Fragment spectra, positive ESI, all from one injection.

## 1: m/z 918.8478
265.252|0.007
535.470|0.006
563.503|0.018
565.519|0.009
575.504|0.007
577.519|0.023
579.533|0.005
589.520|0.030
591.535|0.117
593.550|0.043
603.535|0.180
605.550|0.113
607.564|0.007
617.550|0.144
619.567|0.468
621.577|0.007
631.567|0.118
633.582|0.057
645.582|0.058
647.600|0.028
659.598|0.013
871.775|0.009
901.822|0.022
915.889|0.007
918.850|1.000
Level 3: TG 55:2 | C58H108O6 | [M+NH4]+. It comes off at 657 s.
Peaks: 918.850 C58H112NO6+ (precursor); 901.822 C58H109O6+ (loss of NH3); 647.600 C42H79O4+; 645.582 C42H77O4+; 633.582 C41H77O4+; 631.567 C41H75O4+; 619.567 C40H75O4+; 617.550 C40H73O4+; 605.550 C39H73O4+; 603.535 C39H71O4+; 593.550 C38H73O4+; 591.535 C38H71O4+; 589.520 C38H69O4+; 577.519 C37H69O4+

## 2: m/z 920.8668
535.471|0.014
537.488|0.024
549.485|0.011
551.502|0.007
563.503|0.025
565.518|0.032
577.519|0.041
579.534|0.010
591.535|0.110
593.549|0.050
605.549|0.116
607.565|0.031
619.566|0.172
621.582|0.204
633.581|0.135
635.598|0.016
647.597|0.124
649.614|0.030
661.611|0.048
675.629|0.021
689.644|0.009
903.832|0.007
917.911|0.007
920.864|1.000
Lipid: TG 55:1 (C58H110O6, [M+NH4]+). It comes off at 667 s.
Peaks: 920.864 C58H114NO6+ (precursor); 689.644 C45H85O4+; 675.629 C44H83O4+; 661.611 C43H81O4+; 649.614 C42H81O4+; 647.597 C42H79O4+; 635.598 C41H79O4+; 633.581 C41H77O4+; 621.582 C40H77O4+; 619.566 C40H75O4+; 607.565 C39H75O4+; 605.549 C39H73O4+; 593.549 C38H73O4+; 591.535 C38H71O4+; 579.534 C37H71O4+; 577.519 C37H69O4+; 565.518 C36H69O4+; 563.503 C36H67O4+; 549.485 C35H65O4+; 537.488 C34H65O4+; 535.471 C34H63O4+

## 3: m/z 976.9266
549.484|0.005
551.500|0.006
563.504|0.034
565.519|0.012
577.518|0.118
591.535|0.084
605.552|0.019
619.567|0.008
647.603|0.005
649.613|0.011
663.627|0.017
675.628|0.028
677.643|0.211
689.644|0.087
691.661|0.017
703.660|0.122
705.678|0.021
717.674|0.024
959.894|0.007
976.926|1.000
Level 3: TG 59:1 | C62H118O6 | [M+NH4]+. It comes off at 698 s.
Peaks: 976.926 C62H122NO6+ (precursor); 717.674 C47H89O4+; 705.678 C46H89O4+; 703.660 C46H87O4+; 691.661 C45H87O4+; 689.644 C45H85O4+; 677.643 C44H85O4+; 675.628 C44H83O4+; 663.627 C43H83O4+; 649.613 C42H81O4+; 619.567 C40H75O4+; 605.552 C39H73O4+; 591.535 C38H71O4+; 577.518 C37H69O4+; 565.519 C36H69O4+; 563.504 C36H67O4+

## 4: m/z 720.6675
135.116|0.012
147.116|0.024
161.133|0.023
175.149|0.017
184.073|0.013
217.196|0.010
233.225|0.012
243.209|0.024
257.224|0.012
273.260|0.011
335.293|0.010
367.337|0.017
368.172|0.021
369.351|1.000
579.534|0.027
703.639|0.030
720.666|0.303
Level 3: CE 22:3 | C49H82O2 | [M+NH4]+. Double-bond position and branching are not determined. It comes off at 664 s.
Peaks: 720.666 C49H86NO2+ (precursor); 369.351 C27H45+

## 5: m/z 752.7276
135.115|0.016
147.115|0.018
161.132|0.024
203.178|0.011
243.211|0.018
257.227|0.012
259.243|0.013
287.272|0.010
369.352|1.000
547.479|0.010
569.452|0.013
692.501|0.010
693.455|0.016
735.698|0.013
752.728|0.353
Lipid: CE 24:1 (C51H90O2, [M+NH4]+). The chain is known only by its carbons and double bonds. It comes off at 722 s.
Peaks: 752.728 C51H94NO2+ (precursor); 369.352 C27H45+

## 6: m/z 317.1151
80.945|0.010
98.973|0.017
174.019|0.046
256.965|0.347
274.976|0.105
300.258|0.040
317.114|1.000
No confident match or formula. It comes off at 694 s.

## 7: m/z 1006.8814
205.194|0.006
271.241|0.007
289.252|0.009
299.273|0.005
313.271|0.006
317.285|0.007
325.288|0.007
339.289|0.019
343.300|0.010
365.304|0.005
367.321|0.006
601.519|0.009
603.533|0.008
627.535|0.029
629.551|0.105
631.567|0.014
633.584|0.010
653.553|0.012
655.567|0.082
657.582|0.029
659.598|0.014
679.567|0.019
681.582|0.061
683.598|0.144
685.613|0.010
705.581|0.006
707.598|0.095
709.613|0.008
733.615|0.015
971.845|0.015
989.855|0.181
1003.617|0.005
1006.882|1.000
[M+NH4]+ of TG 62:7, C65H112O6 (rule-based lipid annotation). It comes off at 652 s.
Peaks: 1006.882 C65H116NO6+ (precursor); 989.855 C65H113O6+ (loss of NH3); 971.845 C65H111O5+ (loss of H2O + NH3); 733.615 C49H81O4+; 709.613 C47H81O4+; 707.598 C47H79O4+; 685.613 C45H81O4+; 683.598 C45H79O4+; 681.582 C45H77O4+; 679.567 C45H75O4+; 659.598 C43H79O4+; 657.582 C43H77O4+; 655.567 C43H75O4+; 653.553 C43H73O4+; 631.567 C41H75O4+; 629.551 C41H73O4+; 627.535 C41H71O4+; 603.533 C39H71O4+; 601.519 C39H69O4+; 343.300 C24H39O+; 339.289 C21H39O3+; 289.252 C20H33O+; 271.241 C20H31+

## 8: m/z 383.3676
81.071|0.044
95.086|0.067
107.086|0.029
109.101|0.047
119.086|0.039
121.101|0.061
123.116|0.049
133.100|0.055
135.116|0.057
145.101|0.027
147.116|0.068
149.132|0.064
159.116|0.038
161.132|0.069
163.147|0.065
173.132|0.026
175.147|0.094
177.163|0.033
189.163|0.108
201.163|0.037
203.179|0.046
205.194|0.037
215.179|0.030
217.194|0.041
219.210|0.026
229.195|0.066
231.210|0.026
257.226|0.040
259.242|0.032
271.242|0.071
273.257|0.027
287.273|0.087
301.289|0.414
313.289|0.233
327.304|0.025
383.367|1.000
Composition C28H47+; not identified further. Likely class: Steroids and steroid derivatives. It comes off at 664 s.
Peaks: 383.367 C28H47+ (precursor); 327.304 C24H39+ (loss of C4H8); 313.289 C23H37+ (loss of C5H10); 301.289 C22H37+ (loss of C6H10); 287.273 C21H35+ (loss of C7H12); 273.257 C20H33+ (loss of C8H14); 271.242 C20H31+ (loss of C8H16); 259.242 C19H31+ (loss of C9H16); 257.226 C19H29+ (loss of C9H18); 231.210 C17H27+ (loss of C11H20); 229.195 C17H25+ (loss of C11H22); 219.210 C16H27+ (loss of C12H20); 217.194 C16H25+ (loss of C12H22); 215.179 C16H23+ (loss of C12H24); 205.194 C15H25+ (loss of C13H22); 203.179 C15H23+ (loss of C13H24); 201.163 C15H21+ (loss of C13H26); 189.163 C14H21+ (loss of C14H26); 177.163 C13H21+; 175.147 C13H19+; 173.132 C13H17+; 163.147 C12H19+; 161.132 C12H17+; 159.116 C12H15+; 149.132 C11H17+; 147.116 C11H15+; 145.101 C11H13+; 135.116 C10H15+; 133.100 C10H13+; 123.116 C9H15+; 121.101 C9H13+; 119.086 C9H11+; 109.101 C8H13+; 107.086 C8H11+; 95.086 C7H11+

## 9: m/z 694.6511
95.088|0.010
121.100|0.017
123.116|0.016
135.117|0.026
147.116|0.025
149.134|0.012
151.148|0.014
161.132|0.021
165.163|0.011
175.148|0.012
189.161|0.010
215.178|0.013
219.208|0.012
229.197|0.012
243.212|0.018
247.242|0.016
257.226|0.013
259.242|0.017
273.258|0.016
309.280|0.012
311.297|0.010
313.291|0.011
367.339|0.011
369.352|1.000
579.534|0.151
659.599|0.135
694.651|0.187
Level 3: CE 20:2 | C47H80O2 | [M+NH4]+. It comes off at 661 s.
Peaks: 694.651 C47H84NO2+ (precursor); 579.534 C40H69NO+•; 369.352 C27H45+

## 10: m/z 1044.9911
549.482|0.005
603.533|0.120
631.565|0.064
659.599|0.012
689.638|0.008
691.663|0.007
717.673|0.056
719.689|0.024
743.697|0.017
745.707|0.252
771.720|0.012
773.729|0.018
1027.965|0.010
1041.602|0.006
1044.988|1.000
Ion formula probably C67H130NO6+. It comes off at 734 s.
Peaks: 1044.988 C67H130NO6+ (precursor); 1027.965 C67H127O6+ (loss of NH3); 771.720 C51H95O4+; 745.707 C49H93O4+; 719.689 C47H91O4+; 717.673 C47H89O4+; 659.599 C43H79O4+; 631.565 C41H75O4+; 603.533 C39H71O4+

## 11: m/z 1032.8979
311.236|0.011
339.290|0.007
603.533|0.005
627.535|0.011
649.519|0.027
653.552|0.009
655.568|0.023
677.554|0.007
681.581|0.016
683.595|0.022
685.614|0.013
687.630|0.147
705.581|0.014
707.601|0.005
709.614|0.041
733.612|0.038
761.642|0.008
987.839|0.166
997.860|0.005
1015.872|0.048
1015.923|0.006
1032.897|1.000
Ion formula probably C67H118NO6+. It comes off at 658 s.
Peaks: 1032.897 C67H118NO6+ (precursor); 1015.872 C67H115O6+ (loss of NH3); 987.839 C65H111O6+ (loss of C2H7N); 761.642 C51H85O4+; 733.612 C49H81O4+; 709.614 C47H81O4+; 705.581 C47H77O4+; 687.630 C45H83O4+; 685.614 C45H81O4+; 683.595 C45H79O4+; 681.581 C45H77O4+; 677.554 C45H73O4+; 653.552 C43H73O4+; 649.519 C43H69O4+; 627.535 C41H71O4+; 339.290 C21H39O3+; 311.236 C22H31O+

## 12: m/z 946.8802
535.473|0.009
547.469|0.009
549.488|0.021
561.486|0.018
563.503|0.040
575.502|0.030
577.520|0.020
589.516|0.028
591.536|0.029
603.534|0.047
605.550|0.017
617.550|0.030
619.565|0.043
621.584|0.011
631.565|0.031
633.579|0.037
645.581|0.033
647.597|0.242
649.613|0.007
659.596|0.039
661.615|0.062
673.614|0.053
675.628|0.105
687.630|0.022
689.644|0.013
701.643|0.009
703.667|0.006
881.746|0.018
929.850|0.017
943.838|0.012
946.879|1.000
Lipid: TG 57:2 (C60H112O6, [M+NH4]+). Sum composition; the individual chains are not resolved. It comes off at 670 s.
Peaks: 946.879 C60H116NO6+ (precursor); 929.850 C60H113O6+ (loss of NH3); 689.644 C45H85O4+; 687.630 C45H83O4+; 675.628 C44H83O4+; 673.614 C44H81O4+; 661.615 C43H81O4+; 659.596 C43H79O4+; 647.597 C42H79O4+; 645.581 C42H77O4+; 633.579 C41H77O4+; 631.565 C41H75O4+; 621.584 C40H77O4+; 619.565 C40H75O4+; 617.550 C40H73O4+; 605.550 C39H73O4+; 603.534 C39H71O4+; 591.536 C38H71O4+; 589.516 C38H69O4+; 577.520 C37H69O4+; 575.502 C37H67O4+; 563.503 C36H67O4+; 561.486 C36H65O4+; 549.488 C35H65O4+

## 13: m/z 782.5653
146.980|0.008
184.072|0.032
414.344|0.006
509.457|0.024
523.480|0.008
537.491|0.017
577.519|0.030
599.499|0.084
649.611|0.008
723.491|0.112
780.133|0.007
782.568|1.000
[M+Na]+ of PC 34:1, C42H82NO8P. It comes off at 706 s.
Peaks: 782.568 C42H82NNaO8P+ (precursor); 723.491 C39H73NaO8P+ (loss of C3H9N); 649.611 C40H82NaO4+ (loss of C2NO4P); 523.480 C35H64NaO+

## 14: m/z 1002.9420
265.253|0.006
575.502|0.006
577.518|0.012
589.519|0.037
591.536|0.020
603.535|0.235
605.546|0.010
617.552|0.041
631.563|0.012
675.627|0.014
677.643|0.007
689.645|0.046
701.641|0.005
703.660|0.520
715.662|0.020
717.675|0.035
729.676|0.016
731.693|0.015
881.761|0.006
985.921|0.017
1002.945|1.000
[M+NH4]+ of TG 61:2, C64H120O6 (rule-based lipid annotation). Sum composition; the individual chains are not resolved. It comes off at 700 s.
Peaks: 1002.945 C64H124NO6+ (precursor); 717.675 C47H89O4+; 703.660 C46H87O4+; 689.645 C45H85O4+; 617.552 C40H73O4+; 603.535 C39H71O4+; 589.519 C38H69O4+

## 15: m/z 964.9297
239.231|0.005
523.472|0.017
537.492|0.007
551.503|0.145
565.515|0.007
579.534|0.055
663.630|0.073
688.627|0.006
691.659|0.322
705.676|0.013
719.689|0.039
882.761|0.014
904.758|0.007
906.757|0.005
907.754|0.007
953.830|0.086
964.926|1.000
Level 3: TG 58:0 | C61H118O6 | [M+NH4]+. It comes off at 710 s.
Peaks: 964.926 C61H122NO6+ (precursor); 719.689 C47H91O4+; 691.659 C45H87O4+; 663.630 C43H83O4+; 579.534 C37H71O4+; 551.503 C35H67O4+

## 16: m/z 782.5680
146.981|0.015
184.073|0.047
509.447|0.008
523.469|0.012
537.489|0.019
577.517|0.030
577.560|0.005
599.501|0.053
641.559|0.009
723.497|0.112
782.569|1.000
[M+Na]+ of PC 34:1, C42H82NO8P. It comes off at 680 s.
Peaks: 782.569 C42H82NNaO8P+ (precursor); 723.497 C39H73NaO8P+ (loss of C3H9N); 537.489 C34H65O4+; 146.981 C2H5NaO4P+

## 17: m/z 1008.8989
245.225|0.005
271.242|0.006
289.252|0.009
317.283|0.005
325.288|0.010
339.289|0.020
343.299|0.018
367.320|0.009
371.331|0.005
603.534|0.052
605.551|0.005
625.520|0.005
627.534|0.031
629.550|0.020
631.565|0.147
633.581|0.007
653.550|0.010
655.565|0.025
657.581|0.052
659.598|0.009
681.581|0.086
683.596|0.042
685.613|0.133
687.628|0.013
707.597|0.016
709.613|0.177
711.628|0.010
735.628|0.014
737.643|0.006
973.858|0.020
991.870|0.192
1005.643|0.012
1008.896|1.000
Level 3: TG 62:6 | C65H114O6 | [M+NH4]+. It comes off at 660 s.
Peaks: 1008.896 C65H118NO6+ (precursor); 991.870 C65H115O6+ (loss of NH3); 973.858 C65H113O5+ (loss of H2O + NH3); 735.628 C49H83O4+; 711.628 C47H83O4+; 709.613 C47H81O4+; 707.597 C47H79O4+; 687.628 C45H83O4+; 685.613 C45H81O4+; 683.596 C45H79O4+; 681.581 C45H77O4+; 659.598 C43H79O4+; 657.581 C43H77O4+; 655.565 C43H75O4+; 653.550 C43H73O4+; 631.565 C41H75O4+; 629.550 C41H73O4+; 627.534 C41H71O4+; 603.534 C39H71O4+; 367.320 C23H43O3+; 343.299 C24H39O+; 339.289 C21H39O3+; 325.288 C24H37+; 289.252 C20H33O+

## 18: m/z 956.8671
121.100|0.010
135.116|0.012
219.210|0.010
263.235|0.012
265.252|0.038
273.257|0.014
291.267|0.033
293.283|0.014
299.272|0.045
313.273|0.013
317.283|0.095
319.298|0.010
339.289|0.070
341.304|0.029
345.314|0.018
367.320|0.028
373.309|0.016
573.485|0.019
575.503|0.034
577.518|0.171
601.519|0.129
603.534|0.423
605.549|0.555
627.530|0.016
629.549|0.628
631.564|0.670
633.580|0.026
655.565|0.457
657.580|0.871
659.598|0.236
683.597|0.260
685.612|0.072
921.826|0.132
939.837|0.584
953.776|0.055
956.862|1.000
[M+NH4]+ of TG 58:4, C61H110O6 (rule-based lipid annotation). Sum composition; the individual chains are not resolved. It comes off at 654 s.
Peaks: 956.862 C61H114NO6+ (precursor); 939.837 C61H111O6+ (loss of NH3); 921.826 C61H109O5+ (loss of H2O + NH3); 685.612 C45H81O4+; 683.597 C45H79O4+; 659.598 C43H79O4+; 657.580 C43H77O4+; 655.565 C43H75O4+; 631.564 C41H75O4+; 629.549 C41H73O4+; 605.549 C39H73O4+; 603.534 C39H71O4+; 601.519 C39H69O4+; 577.518 C37H69O4+; 339.289 C21H39O3+; 317.283 C22H37O+; 299.272 C22H35+; 265.252 C18H33O+

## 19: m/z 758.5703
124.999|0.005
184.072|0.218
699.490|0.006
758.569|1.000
[M+H]+ of PC 34:2, C42H80NO8P. It comes off at 703 s.
Peaks: 758.569 C42H81NO8P+ (precursor); 184.072 C5H15NO4P+

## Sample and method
Species: Homo sapiens
Method: QTOF positive mode
Medium: delipidated serum DMEM
Time: 24 h
Treatment: oleic acid
Dose: 200 uM
Strain: Huh7 Lok cell line
Genotype: empty vector
Material: cells
Title: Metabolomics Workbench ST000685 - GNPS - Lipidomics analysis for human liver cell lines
